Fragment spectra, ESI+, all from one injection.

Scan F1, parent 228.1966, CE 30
55.055 11 C4H7+
67.055 37 C5H7+
69.070 10 C5H9+
81.070 50 C6H9+
83.086 63 C6H11+
93.070 10 C7H9+
95.086 100 C7H11+
97.102 36 C7H13+
109.101 68 C8H13+
119.086 10 C9H11+
123.117 11 C9H15+
133.102 10 C10H13+ loss of C3H13NO2
137.095 8
141.001 55
170.027 11
172.042 18
175.148 96 C13H19+ loss of 2 H2O + NH3
193.159 46 C13H21O+ loss of H2O + NH3
228.198 14 precursor
Best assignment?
The ion is C13H26NO2+. Eluted at 854 s.

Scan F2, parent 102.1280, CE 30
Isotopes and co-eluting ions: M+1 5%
58.065 7 C3H8N+ loss of C3H8
60.081 15 C3H10N+ loss of C3H6
69.895 1
72.081 2 C4H10N+ loss of C2H6
74.061 2
74.097 15 C4H12N+ loss of C2H4
102.128 100 precursor
What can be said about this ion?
The ion is C6H16N+. Likely class: Organonitrogen compounds. Eluted at 854 s.

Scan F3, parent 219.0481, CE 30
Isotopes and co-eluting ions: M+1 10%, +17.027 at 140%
53.039 13 C4H5+
77.039 2
95.049 58 C6H7O+
105.045 18
141.001 88 C6H5O2S+ loss of C6H6
219.048 100 precursor
Identity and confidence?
The ion is C12H11O2S+. Eluted at 852 s.

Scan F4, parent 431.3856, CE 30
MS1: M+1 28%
81.070 24 C6H9+
83.086 18 C6H11+
95.086 22 C7H11+
107.086 19 C8H11+
193.162 15
197.134 100 C15H17+
228.197 28 C13H26NO2+
373.827 21
Best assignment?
The ion is best explained as C24H51N2O4+. Eluted at 855 s.

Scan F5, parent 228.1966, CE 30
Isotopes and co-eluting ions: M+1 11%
51.961 8
55.055 15 C4H7+
67.055 18 C5H7+
69.070 9 C5H9+
81.070 50 C6H9+
83.086 42 C6H11+
95.086 100 C7H11+
97.101 34 C7H13+
109.102 55 C8H13+
111.081 11 C7H11O+
119.086 14 C9H11+
141.001 47
141.091 8 C8H13O2+ loss of C5H13N
158.026 8
167.833 8
170.028 12
172.043 10
175.149 75 C13H19+ loss of 2 H2O + NH3
193.159 41 C13H21O+ loss of H2O + NH3
211.171 7
What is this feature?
The ion is C13H26NO2+. Eluted at 851 s.

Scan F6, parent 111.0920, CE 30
62.066 1
69.070 1
70.065 21 C4H8N+ loss of C2H3N
111.092 100 precursor
What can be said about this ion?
The ion is C6H11N2+. Eluted at 855 s.

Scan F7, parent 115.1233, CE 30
55.055 14 C4H7+ loss of C2H8N2
64.888 6
72.081 100 C4H10N+ loss of C2H5N
75.005 7
Identity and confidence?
The ion is C6H15N2+. Eluted at 855 s.

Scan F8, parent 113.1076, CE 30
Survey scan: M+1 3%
56.050 7 C3H6N+ loss of C3H7N
58.066 9 C3H8N+ loss of C3H5N
70.065 99 C4H8N+ loss of C2H5N
96.081 100 C6H10N+ loss of NH3
113.108 49 precursor
What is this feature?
Ion C6H13N2+, likely [M+H]+ of C6H12N2; structure open. Eluted at 855 s.

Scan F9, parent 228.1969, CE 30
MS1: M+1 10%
55.055 15 C4H7+
67.055 17 C5H7+
69.070 7 C5H9+
71.049 9 C4H7O+
81.070 44 C6H9+
83.086 54 C6H11+
87.864 8
95.086 100 C7H11+
97.101 11 C7H13+
103.907 8
109.102 65 C8H13+
137.880 10
141.001 31
147.118 11 C11H15+ loss of C2H11NO2
151.149 8 C11H19+ loss of C2H7NO2
160.066 8
167.026 8
170.028 10
172.044 12
175.149 72 C13H19+ loss of 2 H2O + NH3
193.159 45 C13H21O+ loss of H2O + NH3
211.170 11 C13H23O2+ loss of NH3
228.198 17 precursor
Which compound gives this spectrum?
The ion is C13H26NO2+. Eluted at 858 s.

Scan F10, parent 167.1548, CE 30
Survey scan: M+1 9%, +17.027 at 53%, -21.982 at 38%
57.936 1
69.069 1 C5H9+ loss of C5H10N2
125.091 2
125.108 6 C7H13N2+ loss of C3H6
167.155 100 precursor
Annotation?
The ion is C10H19N2+. Eluted at 852 s.

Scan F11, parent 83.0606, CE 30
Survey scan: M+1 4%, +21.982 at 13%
55.055 1
56.050 1 C3H6N+ loss of HCN
83.061 100 precursor
Which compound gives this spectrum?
Ion C4H7N2+, likely [M+H]+ of C4H6N2; structure open. Eluted at 857 s.
Possible structures for C4H6N2 [M+H]+ (probability): Fomepizole, Cc1cn[nH]c1 0.35; 4-methylimidazole, Cc1cnc[nH]1 0.05; N-methylpyrazole, Cn1cccn1 0.04; 5-methyl-1H-pyrazole, Cc1ccn[nH]1 0.03; 1-Methylimidazole, Cn1ccnc1 0.03; not listed 0.50

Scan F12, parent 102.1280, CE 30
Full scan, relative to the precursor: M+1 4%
58.066 6 C3H8N+ loss of C3H8
60.081 14 C3H10N+ loss of C3H6
72.081 2 C4H10N+ loss of C2H6
74.060 2
74.097 15 C4H12N+ loss of C2H4
102.128 100 precursor
Which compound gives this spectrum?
The ion is C6H16N+. Likely class: Organonitrogen compounds. Eluted at 857 s.

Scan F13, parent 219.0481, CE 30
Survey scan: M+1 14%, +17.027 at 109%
53.039 17 C4H5+
77.039 3
89.060 2
95.049 63 C6H7O+
99.060 1
105.045 20
131.957 1
141.001 95 C6H5O2S+ loss of C6H6
219.048 100 precursor
Annotation?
Ion C12H11O2S+, likely [M+H]+ of C12H10O2S; structure open. Likely class: Benzene and substituted derivatives. Eluted at 855 s.
Possible structures for C12H10O2S [M+H]+ (probability): Diphenylsulfone, O=S(=O)(c1ccccc1)c1ccccc1 0.47; not listed 0.53

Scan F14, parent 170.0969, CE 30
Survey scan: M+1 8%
92.050 5 C6H6N+ loss of C6H6
93.058 6 C6H7N+•
93.114 1
137.954 1
170.097 100 precursor
Identity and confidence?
The ion is C12H12N+. Likely class: Benzene and substituted derivatives. Eluted at 858 s.

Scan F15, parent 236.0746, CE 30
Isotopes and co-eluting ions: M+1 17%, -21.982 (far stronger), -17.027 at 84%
51.895 5
95.050 8 C6H7O+
141.001 23 C6H5O2S+ loss of C6H9N
173.169 6
186.168 6
219.048 100 C12H11O2S+ loss of NH3
Best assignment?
Diphenylsulfone, O=S(=O)(c1ccccc1)c1ccccc1; C12H10O2S, [M+NH4]+. No standard was run. Likely class: Benzene and substituted derivatives. Eluted at 856 s.
Possible structures for C12H10O2S [M+NH4]+ (probability): Diphenylsulfone, O=S(=O)(c1ccccc1)c1ccccc1 0.95; not listed 0.05

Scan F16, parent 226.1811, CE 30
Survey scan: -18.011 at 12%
67.054 18 C5H7+
69.070 14 C5H9+
81.070 74 C6H9+
83.086 23 C6H11+
93.070 16 C7H9+
95.085 69 C7H11+
107.086 30 C8H11+
121.102 16 C9H13+
131.086 14 C10H11+ loss of C3H13NO2
149.133 23 C11H17+ loss of C2H7NO2
163.148 49 C12H19+ loss of CH5NO2
173.134 100 C13H17+ loss of 2 H2O + NH3
194.235 13
226.180 65 precursor
Identity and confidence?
The ion is C13H24NO2+. Eluted at 856 s.

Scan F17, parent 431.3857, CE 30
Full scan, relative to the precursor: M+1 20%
81.070 28 C6H9+
83.086 36 C6H11+
95.086 29 C7H11+
107.086 21 C8H11+
173.133 22 C13H17+
197.117 100 C11H17O3+
228.196 33 C13H26NO2+
264.886 21
304.168 22
406.028 22
What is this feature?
Level 4: C24H51N2O4+. Eluted at 858 s.

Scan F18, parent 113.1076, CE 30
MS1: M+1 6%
58.065 6 C3H8N+ loss of C3H5N
70.065 100 C4H8N+ loss of C2H5N
96.081 78 C6H10N+ loss of NH3
113.107 52 precursor
What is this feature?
Ion C6H13N2+, likely [M+H]+ of C6H12N2; structure open. Eluted at 852 s.

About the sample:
Source: Homo sapiens
Mass spectrometer: Thermo Q Exactive Plus Orbitrap
Method: HILIC, positive mode
Material: jejunum lumen supernatant
Time: time point 19
Sample metadata: factor: Time point 19
Data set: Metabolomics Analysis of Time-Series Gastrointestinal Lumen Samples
